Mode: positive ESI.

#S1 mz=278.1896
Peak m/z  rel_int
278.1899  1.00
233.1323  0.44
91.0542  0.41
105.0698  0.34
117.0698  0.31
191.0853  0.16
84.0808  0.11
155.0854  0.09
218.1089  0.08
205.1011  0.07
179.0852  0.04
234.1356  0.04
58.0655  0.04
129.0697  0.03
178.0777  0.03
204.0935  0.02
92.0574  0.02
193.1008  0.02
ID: Level 2: Amitriptyline | C20H23N | [M+H]+ | CN(C)CCC=C1c2ccccc2CCc2ccccc21. Class: Dibenzocycloheptenes. Retention time: 4.3 min.
Annotated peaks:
- 278.1899: C20H24N+ precursor
- 233.1323: C18H17+
- 218.1089: C17H14+•
- 205.1011: C16H13+
- 193.1008: C15H13+
- 191.0853: C15H11+
- 179.0852: C14H11+
- 155.0854: C12H11+
- 129.0697: C10H9+
- 117.0698: C9H9+
- 105.0698: C8H9+
- 91.0542: C7H7+ benzyl/tropylium
- 84.0808: C5H10N+
- 58.0655: C3H8N+ dimethyliminium

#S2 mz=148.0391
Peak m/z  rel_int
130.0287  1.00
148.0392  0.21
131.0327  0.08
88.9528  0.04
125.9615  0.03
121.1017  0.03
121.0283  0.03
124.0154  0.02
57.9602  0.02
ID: Ion C8H6NO2+, likely [M+H]+ of C8H5NO2; structure open. Retention time: 3.6 min.
Structure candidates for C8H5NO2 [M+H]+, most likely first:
- 0.13 Phthalimide, O=C1N=C(O)c2ccccc21
- 0.05 Isatin, O=C1C(O)=Nc2ccccc21
- 0.04 3-imino-2-benzofuran-1-one, N=C1OC(=O)c2ccccc21
- 0.78 something else

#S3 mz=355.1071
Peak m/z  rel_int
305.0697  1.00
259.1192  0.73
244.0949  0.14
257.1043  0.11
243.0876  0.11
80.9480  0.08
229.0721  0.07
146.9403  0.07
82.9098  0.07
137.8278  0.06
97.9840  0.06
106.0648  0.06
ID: Ion C14H19N4O5S+, likely [M+H]+ of C14H18N4O5S; structure open. Retention time: 4.1 min.
Annotated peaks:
- 305.0697: C13H13N4O3S+
- 259.1192: C13H15N4O2+
- 244.0949: C12H12N4O2+•
- 243.0876: C12H11N4O2+
- 229.0721: C11H9N4O2+
- 106.0648: C7H8N+

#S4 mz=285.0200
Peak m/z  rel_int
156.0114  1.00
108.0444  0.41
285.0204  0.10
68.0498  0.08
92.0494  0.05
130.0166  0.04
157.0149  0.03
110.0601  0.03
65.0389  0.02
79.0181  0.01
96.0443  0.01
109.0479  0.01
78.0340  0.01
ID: Sulfachloropyridazine, C10H9ClN4O2S, [M+H]+, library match (level 2). SMILES Nc1ccc(S(=O)(=O)Nc2ccc(Cl)nn2)cc1 The spectrum does not separate it from Sulfaclozine (Nc1ccc(S(=O)(=O)Nc2cncc(Cl)n2)cc1). (Benzenoids > Benzene and substituted derivatives). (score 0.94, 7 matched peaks). Retention time: 2.8 min.
Annotated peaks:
- 285.0204: C10H10ClN4O2S+ precursor
- 156.0114: C6H6NO2S+
- 130.0166: C4H5ClN3+
- 110.0601: C6H8NO+
- 108.0444: C6H6NO+
- 96.0443: C5H6NO+
- 92.0494: C6H6N+
- 79.0181: C5H3O+
- 78.0340: C5H4N+
- 68.0498: C4H6N+
- 65.0389: C5H5+

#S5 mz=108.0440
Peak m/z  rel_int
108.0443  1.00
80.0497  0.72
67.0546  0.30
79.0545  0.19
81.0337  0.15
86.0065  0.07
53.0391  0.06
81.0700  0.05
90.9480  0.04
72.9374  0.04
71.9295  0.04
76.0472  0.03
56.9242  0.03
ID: The ion is C6H6NO+. Retention time: 2.5 min.
Annotated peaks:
- 108.0443: C6H6NO+ precursor
- 81.0337: C5H5O+
- 80.0497: C5H6N+
- 53.0391: C4H5+

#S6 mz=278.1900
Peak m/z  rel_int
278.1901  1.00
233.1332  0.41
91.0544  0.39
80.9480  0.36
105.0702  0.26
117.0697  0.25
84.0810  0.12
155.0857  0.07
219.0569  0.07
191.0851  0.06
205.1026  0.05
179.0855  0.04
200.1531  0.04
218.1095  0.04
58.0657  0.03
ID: The ion is C20H24N+. Likely class: Dibenzocycloheptenes. Retention time: 4.8 min.
Annotated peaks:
- 278.1901: C20H24N+ precursor
- 233.1332: C18H17+
- 191.0851: C15H11+
- 179.0855: C14H11+
- 155.0857: C12H11+
- 117.0697: C9H9+
- 105.0702: C8H9+
- 91.0544: C7H7+
- 84.0810: C5H10N+
- 58.0657: C3H8N+

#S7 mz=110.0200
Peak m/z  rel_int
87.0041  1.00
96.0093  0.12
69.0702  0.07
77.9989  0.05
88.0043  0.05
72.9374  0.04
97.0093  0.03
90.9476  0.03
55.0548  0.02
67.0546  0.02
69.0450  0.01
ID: Unknown. Retention time: 5.5 min.

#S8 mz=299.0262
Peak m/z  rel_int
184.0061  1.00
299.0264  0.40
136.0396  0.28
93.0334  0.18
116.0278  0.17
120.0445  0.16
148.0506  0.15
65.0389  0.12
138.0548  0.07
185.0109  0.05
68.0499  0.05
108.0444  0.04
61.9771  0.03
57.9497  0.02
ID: Level 3: related to the [M+H]+ ion of sulfamethizole, Cc1nnc(NS(=O)(=O)c2ccc(N)cc2)s1, with +CO (+27.9949 Da). That gives C10H10N4O3S2 ([M+H]+). Treat the relationship as a lead only. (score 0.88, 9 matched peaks). Retention time: 2.8 min.
Annotated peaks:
- 299.0264: C10H11N4O3S2+ precursor
- 184.0061: C7H6NO3S+
- 148.0506: C7H6N3O+
- 138.0548: C7H8NO2+
- 136.0396: C7H6NO2+
- 120.0445: C7H6NO+
- 116.0278: C3H6N3S+
- 108.0444: C6H6NO+
- 93.0334: C6H5O+
- 68.0499: C4H6N+
- 65.0389: C5H5+

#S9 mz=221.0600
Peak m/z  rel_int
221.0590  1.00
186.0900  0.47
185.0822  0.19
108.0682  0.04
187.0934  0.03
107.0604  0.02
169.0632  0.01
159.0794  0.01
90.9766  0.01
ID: Not annotated. Retention time: 2.9 min.

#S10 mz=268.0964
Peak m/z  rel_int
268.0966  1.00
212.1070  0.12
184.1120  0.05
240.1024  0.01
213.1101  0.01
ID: The ion is C16H14NO3+. Retention time: 5.3 min.
Structure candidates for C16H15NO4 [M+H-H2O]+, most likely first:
- 0.30 Coumarin 343, O=C(O)c1cc2cc3c4c(c2oc1=O)CCCN4CCC3
- 0.70 something else
Annotated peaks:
- 268.0966: C16H14NO3+ precursor
- 240.1024: C15H14NO2+
- 212.1070: C14H14NO+
- 184.1120: C13H14N+

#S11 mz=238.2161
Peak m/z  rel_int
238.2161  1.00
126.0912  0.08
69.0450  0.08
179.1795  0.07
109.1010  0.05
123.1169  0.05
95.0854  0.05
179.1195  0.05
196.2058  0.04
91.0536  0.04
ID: The ion is C15H28NO+. Retention time: 11.8 min.
Annotated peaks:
- 238.2161: C15H28NO+ precursor
- 196.2058: C13H26N+
- 179.1795: C13H23+
- 126.0912: C7H12NO+
- 123.1169: C9H15+
- 109.1010: C8H13+
- 95.0854: C7H11+
- 91.0536: C7H7+

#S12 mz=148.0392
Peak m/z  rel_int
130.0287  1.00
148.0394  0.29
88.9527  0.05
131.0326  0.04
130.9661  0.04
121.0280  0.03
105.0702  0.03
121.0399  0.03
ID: Ion C8H6NO2+, likely [M+H]+ of C8H5NO2; structure open. Retention time: 4.1 min.
Structure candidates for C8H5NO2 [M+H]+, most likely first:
- 0.13 Phthalimide, O=C1N=C(O)c2ccccc21
- 0.05 Isatin, O=C1C(O)=Nc2ccccc21
- 0.04 3-imino-2-benzofuran-1-one, N=C1OC(=O)c2ccccc21
- 0.78 something else

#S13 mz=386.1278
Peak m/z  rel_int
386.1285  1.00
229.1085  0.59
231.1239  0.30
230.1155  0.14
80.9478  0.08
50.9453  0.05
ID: Ion C18H20N5O3S+, likely [M+H]+ of C18H19N5O3S; structure open. Likely class: Benzene and substituted derivatives. Retention time: 5.2 min.
Structure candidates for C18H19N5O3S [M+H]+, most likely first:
- 0.11 Nc1ccc(S(=O)(=O)Nc2nc3ccccc3nc2N2CCOCC2)cc1
- 0.89 something else
Annotated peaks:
- 386.1285: C18H20N5O3S+ precursor
- 231.1239: C12H15N4O+
- 230.1155: C12H14N4O+•
- 229.1085: C12H13N4O+

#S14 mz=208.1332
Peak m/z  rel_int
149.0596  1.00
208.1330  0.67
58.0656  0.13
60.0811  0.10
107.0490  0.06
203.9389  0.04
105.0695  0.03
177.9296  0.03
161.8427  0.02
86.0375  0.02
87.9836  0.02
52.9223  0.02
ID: The ion is C12H18NO2+. Retention time: 0.3 min.
Annotated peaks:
- 208.1330: C12H18NO2+ precursor
- 149.0596: C9H9O2+
- 107.0490: C7H7O+
- 60.0811: C3H10N+
- 58.0656: C3H8N+

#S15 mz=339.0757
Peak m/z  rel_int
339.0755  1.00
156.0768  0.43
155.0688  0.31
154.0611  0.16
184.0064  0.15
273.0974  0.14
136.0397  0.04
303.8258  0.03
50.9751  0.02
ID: Ion C13H15N4O5S+, likely [M+H]+ of C13H14N4O5S; structure open. Likely class: Benzene and substituted derivatives. Retention time: 3.6 min.
Structure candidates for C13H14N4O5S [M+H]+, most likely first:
- 0.48 COc1cc(NS(=O)(=O)c2ccc(NC=O)cc2)nc(OC)n1
- 0.07 COc1cc(OC)nc(NS(=O)(=O)c2ccc(NC=O)cc2)n1 (in silico)
- 0.45 something else
Annotated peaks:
- 339.0755: C13H15N4O5S+ precursor
- 273.0974: C13H13N4O3+
- 184.0064: C7H6NO3S+
- 156.0768: C6H10N3O2+
- 155.0688: C6H9N3O2+•
- 154.0611: C6H8N3O2+
- 136.0397: C7H6NO2+

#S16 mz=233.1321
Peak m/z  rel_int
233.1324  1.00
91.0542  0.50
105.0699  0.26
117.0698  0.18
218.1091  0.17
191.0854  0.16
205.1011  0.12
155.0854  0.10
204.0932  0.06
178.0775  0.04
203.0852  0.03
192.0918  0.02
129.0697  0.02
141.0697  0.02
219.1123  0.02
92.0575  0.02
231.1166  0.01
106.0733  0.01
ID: The ion is C18H17+. Retention time: 4.3 min.
Annotated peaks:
- 233.1324: C18H17+ precursor
- 218.1091: C17H14+•
- 205.1011: C16H13+
- 204.0932: C16H12+•
- 203.0852: C16H11+
- 191.0854: C15H11+
- 155.0854: C12H11+
- 141.0697: C11H9+
- 129.0697: C10H9+
- 117.0698: C9H9+
- 105.0699: C8H9+
- 91.0542: C7H7+

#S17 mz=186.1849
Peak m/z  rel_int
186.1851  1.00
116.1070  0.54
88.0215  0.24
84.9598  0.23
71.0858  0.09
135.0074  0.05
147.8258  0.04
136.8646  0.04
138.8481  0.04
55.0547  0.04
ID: Ion C11H24NO+, likely [M+H]+ of C11H23NO; structure open. Retention time: 5.5 min.
Structure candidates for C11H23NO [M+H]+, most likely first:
- 0.12 CCC(C)CNC(=O)C(C)C(C)C (in silico)
- 0.08 N-[(2S)-2-methylbutyl]hexanamide, CCCCCC(=O)NCC(C)CC
- 0.08 3-methyl-N-(2-methylbutyl)pentanamide, CCC(C)CNC(=O)CC(C)CC
- 0.07 N-pentylhexanamide, CCCCCNC(=O)CCCCC
- 0.65 something else
Annotated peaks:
- 186.1851: C11H24NO+ precursor
- 116.1070: C6H14NO+
- 71.0858: C5H11+
- 55.0547: C4H7+

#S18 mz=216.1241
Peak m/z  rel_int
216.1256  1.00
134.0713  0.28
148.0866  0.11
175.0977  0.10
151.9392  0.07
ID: The ion is C11H14N5+. Retention time: 11.7 min.
Annotated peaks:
- 216.1256: C11H14N5+ precursor
- 175.0977: C9H11N4+
- 148.0866: C8H10N3+
- 134.0713: C7H8N3+

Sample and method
MS platform: Q Exactive
Study design: Human stool metabolomics from healthy adults sampled at baseline and during sleep restriction or sleep loss. Samples were collected at two visits, with repeated injections of each sample. Blanks, wash runs and a standard mix serve as controls.
Run type: standard
Extract: methanol-water (1:1)
Method: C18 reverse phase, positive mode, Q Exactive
Material: six sulfonamide standard mix
Study: ONR Primary - Stool
